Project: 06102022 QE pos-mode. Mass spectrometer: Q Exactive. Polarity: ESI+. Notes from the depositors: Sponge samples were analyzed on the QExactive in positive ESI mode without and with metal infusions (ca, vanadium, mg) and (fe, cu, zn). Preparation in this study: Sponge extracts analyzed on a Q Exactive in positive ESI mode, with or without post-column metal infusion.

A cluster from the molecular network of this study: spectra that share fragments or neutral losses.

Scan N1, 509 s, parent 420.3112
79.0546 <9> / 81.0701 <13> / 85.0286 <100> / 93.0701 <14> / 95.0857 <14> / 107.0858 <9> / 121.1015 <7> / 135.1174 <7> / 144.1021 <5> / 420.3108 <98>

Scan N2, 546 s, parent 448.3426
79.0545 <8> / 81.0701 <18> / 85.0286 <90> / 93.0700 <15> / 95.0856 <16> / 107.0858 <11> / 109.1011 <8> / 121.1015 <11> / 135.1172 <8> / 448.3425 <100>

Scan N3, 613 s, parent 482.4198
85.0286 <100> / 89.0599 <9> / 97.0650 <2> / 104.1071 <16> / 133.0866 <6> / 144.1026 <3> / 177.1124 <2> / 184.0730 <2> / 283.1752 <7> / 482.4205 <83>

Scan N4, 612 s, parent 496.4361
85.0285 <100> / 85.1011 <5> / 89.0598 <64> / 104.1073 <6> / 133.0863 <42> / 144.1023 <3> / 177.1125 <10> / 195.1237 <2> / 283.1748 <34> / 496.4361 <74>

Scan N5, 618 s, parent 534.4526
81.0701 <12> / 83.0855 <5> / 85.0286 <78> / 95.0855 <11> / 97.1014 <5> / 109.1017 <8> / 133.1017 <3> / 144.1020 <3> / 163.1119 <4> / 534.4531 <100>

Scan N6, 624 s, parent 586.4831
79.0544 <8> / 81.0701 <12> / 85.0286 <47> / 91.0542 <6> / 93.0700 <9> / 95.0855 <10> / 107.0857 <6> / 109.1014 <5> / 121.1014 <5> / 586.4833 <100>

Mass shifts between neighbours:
N4 vs N3: delta m/z 14.0163, +CH2
N5 vs N3: delta m/z 52.0327, +C4H4
N5 vs N1: delta m/z 114.1414, +C8H18
N5 vs N2: delta m/z 86.1100, +C6H14
N6 vs N5: delta m/z 52.0305, +C4H4

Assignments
N3: acylcarnitine; CAR 22:1; C29H55NO4; [M+H]+.
N4: Fragments are those of a acylcarnitine. Mass fits CAR 23:1, C30H57NO4, as [M+H]+.
N5: Ion formula C33H60NO4+; adduct and structure open.
N1: CAR 18:4, C25H41NO4, [M+H]+; acylcarnitine by its class-specific fragments.
N2: C27H45NO4, [M+H]+: CAR 20:4 or an isomer (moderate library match).
N6: Best ion formula, uncertain: C37H64NO4+.
